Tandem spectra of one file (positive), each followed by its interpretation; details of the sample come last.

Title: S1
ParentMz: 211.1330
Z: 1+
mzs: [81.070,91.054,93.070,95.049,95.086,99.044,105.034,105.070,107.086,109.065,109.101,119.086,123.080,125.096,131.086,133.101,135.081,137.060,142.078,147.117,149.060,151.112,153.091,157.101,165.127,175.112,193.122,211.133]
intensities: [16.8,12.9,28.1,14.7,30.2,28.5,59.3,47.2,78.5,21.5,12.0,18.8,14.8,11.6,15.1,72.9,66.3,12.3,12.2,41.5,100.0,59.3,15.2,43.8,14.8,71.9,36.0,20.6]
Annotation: Ion formula C12H19O3+; adduct and structure open. Retention time: 6.6 min.
Peak assignments: m/z 211.133 precursor; m/z 193.122 C12H17O2+; m/z 175.112 C12H15O+; m/z 165.127 C11H17O+; m/z 157.101 C12H13+; m/z 153.091 C9H13O2+; m/z 151.112 C10H15O+; m/z 149.060 C9H9O2+; m/z 147.117 C11H15+; m/z 142.078 C11H10+•; m/z 137.060 C8H9O2+; m/z 135.081 C9H11O+; m/z 133.101 C10H13+; m/z 131.086 C10H11+; m/z 125.096 C8H13O+; m/z 123.080 C8H11O+; m/z 119.086 C9H11+; m/z 109.101 C8H13+; m/z 109.065 C7H9O+; m/z 107.086 C8H11+; m/z 105.070 C8H9+; m/z 105.034 C7H5O+; m/z 99.044 C5H7O2+; m/z 95.086 C7H11+; m/z 95.049 C6H7O+; m/z 93.070 C7H9+; m/z 91.054 C7H7+; m/z 81.070 C6H9+

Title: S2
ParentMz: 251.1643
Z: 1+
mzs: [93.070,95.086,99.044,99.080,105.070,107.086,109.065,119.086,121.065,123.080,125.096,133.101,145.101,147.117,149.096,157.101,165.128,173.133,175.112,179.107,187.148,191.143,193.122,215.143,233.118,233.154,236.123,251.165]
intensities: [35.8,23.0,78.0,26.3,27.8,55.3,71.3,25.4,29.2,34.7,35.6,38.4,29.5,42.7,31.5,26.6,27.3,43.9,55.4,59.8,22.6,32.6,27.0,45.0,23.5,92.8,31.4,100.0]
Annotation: Ion formula C15H23O3+; adduct and structure open. Retention time: 6.6 min.
Peak assignments: m/z 251.165 precursor; m/z 233.154 C15H21O2+; m/z 215.143 C15H19O+; m/z 193.122 C12H17O2+; m/z 191.143 C13H19O+; m/z 187.148 C14H19+; m/z 179.107 C11H15O2+; m/z 175.112 C12H15O+; m/z 173.133 C13H17+; m/z 165.128 C11H17O+; m/z 157.101 C12H13+; m/z 149.096 C10H13O+; m/z 147.117 C11H15+; m/z 145.101 C11H13+; m/z 133.101 C10H13+; m/z 125.096 C8H13O+; m/z 123.080 C8H11O+; m/z 121.065 C8H9O+; m/z 119.086 C9H11+; m/z 109.065 C7H9O+; m/z 107.086 C8H11+; m/z 105.070 C8H9+; m/z 99.080 C6H11O+; m/z 99.044 C5H7O2+; m/z 95.086 C7H11+; m/z 93.070 C7H9+

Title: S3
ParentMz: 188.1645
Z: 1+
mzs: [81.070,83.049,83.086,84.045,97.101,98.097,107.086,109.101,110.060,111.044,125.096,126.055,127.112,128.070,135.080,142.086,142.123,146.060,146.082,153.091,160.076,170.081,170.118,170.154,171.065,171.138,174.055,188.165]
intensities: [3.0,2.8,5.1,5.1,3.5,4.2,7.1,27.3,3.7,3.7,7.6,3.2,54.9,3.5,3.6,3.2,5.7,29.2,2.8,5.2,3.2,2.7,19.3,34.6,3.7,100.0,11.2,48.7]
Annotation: C10H22NO2+; most likely C10H21NO2 as [M+H]+. No structure assigned. Retention time: 6.6 min.
Peak assignments: m/z 188.165 precursor; m/z 171.138 C10H19O2+; m/z 170.154 C10H20NO+; m/z 142.123 C8H16NO+; m/z 127.112 C8H15O+; m/z 125.096 C8H13O+; m/z 109.101 C8H13+; m/z 107.086 C8H11+; m/z 98.097 C6H12N+; m/z 84.045 C4H6NO+; m/z 83.086 C6H11+

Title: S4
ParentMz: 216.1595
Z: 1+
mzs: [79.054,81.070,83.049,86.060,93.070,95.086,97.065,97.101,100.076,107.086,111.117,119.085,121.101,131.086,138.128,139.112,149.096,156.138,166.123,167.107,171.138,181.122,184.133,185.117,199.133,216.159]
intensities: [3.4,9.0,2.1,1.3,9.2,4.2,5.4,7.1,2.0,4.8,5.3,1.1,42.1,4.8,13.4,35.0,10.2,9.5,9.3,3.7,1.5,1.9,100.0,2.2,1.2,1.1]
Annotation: C11H22NO3+; most likely C11H21NO3 as [M+H]+. No structure assigned. Retention time: 6.6 min.
Peak assignments: m/z 216.159 precursor; m/z 184.133 C10H18NO2+; m/z 166.123 C10H16NO+; m/z 156.138 C9H18NO+; m/z 149.096 C10H13O+; m/z 139.112 C9H15O+; m/z 138.128 C9H16N+; m/z 131.086 C10H11+; m/z 111.117 C8H15+; m/z 107.086 C8H11+; m/z 97.101 C7H13+; m/z 97.065 C6H9O+; m/z 95.086 C7H11+; m/z 93.070 C7H9+; m/z 81.070 C6H9+

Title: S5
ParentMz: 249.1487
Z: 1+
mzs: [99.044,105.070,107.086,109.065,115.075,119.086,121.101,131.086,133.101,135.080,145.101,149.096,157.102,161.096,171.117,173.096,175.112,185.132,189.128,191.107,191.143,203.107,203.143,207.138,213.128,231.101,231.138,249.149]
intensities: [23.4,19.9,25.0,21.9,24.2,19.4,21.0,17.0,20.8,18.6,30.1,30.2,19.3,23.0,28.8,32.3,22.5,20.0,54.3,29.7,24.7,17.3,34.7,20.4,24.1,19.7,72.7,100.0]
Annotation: Ion formula C15H21O3+; adduct and structure open. Retention time: 6.6 min.
Peak assignments: m/z 249.149 precursor; m/z 231.138 C15H19O2+; m/z 213.128 C15H17O+; m/z 207.138 C13H19O2+; m/z 203.143 C14H19O+; m/z 203.107 C13H15O2+; m/z 191.143 C13H19O+; m/z 191.107 C12H15O2+; m/z 189.128 C13H17O+; m/z 185.132 C14H17+; m/z 175.112 C12H15O+; m/z 173.096 C12H13O+; m/z 171.117 C13H15+; m/z 161.096 C11H13O+; m/z 157.102 C12H13+; m/z 149.096 C10H13O+; m/z 145.101 C11H13+; m/z 135.080 C9H11O+; m/z 133.101 C10H13+; m/z 131.086 C10H11+; m/z 119.086 C9H11+; m/z 115.075 C6H11O2+; m/z 109.065 C7H9O+; m/z 107.086 C8H11+; m/z 105.070 C8H9+; m/z 99.044 C5H7O2+

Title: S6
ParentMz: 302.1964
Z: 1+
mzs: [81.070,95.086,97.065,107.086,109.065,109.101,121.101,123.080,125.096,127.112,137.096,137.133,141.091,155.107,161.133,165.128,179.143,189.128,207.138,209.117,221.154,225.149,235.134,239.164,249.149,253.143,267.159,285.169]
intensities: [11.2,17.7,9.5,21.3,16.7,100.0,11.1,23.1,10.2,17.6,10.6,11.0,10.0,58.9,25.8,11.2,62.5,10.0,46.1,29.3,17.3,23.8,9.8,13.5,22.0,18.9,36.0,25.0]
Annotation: Ion formula C15H28NO5+; adduct and structure open. Retention time: 6.6 min.
Peak assignments: m/z 285.169 C15H25O5+; m/z 267.159 C15H23O4+; m/z 253.143 C14H21O4+; m/z 249.149 C15H21O3+; m/z 239.164 C14H23O3+; m/z 235.134 C14H19O3+; m/z 225.149 C13H21O3+; m/z 221.154 C14H21O2+; m/z 209.117 C12H17O3+; m/z 207.138 C13H19O2+; m/z 189.128 C13H17O+; m/z 179.143 C12H19O+; m/z 165.128 C11H17O+; m/z 161.133 C12H17+; m/z 155.107 C9H15O2+; m/z 141.091 C8H13O2+; m/z 137.133 C10H17+; m/z 137.096 C9H13O+; m/z 127.112 C8H15O+; m/z 125.096 C8H13O+; m/z 123.080 C8H11O+; m/z 109.101 C8H13+; m/z 109.065 C7H9O+; m/z 107.086 C8H11+; m/z 97.065 C6H9O+; m/z 95.086 C7H11+; m/z 81.070 C6H9+

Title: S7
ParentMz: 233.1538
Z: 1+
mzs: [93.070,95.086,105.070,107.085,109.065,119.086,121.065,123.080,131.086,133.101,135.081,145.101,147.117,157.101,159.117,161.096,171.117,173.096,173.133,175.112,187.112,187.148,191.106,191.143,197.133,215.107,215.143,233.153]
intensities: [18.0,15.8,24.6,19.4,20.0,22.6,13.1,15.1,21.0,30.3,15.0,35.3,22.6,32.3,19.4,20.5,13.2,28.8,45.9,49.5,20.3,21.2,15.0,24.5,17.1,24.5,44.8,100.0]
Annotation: Ion formula C15H21O2+; adduct and structure open. Retention time: 6.6 min.
Peak assignments: m/z 233.153 precursor; m/z 215.143 C15H19O+; m/z 197.133 C15H17+; m/z 191.143 C13H19O+; m/z 191.106 C12H15O2+; m/z 187.148 C14H19+; m/z 187.112 C13H15O+; m/z 175.112 C12H15O+; m/z 173.133 C13H17+; m/z 173.096 C12H13O+; m/z 171.117 C13H15+; m/z 161.096 C11H13O+; m/z 159.117 C12H15+; m/z 157.101 C12H13+; m/z 147.117 C11H15+; m/z 145.101 C11H13+; m/z 135.081 C9H11O+; m/z 133.101 C10H13+; m/z 131.086 C10H11+; m/z 123.080 C8H11O+; m/z 121.065 C8H9O+; m/z 119.086 C9H11+; m/z 109.065 C7H9O+; m/z 107.085 C8H11+; m/z 105.070 C8H9+; m/z 95.086 C7H11+; m/z 93.070 C7H9+

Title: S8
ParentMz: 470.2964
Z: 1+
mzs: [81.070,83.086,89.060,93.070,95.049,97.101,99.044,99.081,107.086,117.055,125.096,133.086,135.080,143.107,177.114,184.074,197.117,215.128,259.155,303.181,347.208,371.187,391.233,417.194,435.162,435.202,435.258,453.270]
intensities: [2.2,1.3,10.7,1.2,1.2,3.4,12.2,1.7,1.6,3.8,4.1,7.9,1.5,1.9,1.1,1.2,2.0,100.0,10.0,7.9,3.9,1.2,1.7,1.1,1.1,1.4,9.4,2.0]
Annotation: C21H44NO10+; most likely C21H40O10 as [M+NH4]+. No structure assigned. Retention time: 6.6 min.
Chance of each structure for C21H40O10 [M+NH4]+: O=C(O)CCCCCCCC(=O)OCCOCCOCCOCCOCCOCCO (in silico) (19%); something else (81%)
Peak assignments: m/z 435.258 C21H39O9+; m/z 215.128 C11H19O4+; m/z 133.086 C6H13O3+; m/z 125.096 C8H13O+; m/z 99.044 C5H7O2+; m/z 89.060 C4H9O2+

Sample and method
Source given for the study: environmental samples
MS platform: Q Exactive
Study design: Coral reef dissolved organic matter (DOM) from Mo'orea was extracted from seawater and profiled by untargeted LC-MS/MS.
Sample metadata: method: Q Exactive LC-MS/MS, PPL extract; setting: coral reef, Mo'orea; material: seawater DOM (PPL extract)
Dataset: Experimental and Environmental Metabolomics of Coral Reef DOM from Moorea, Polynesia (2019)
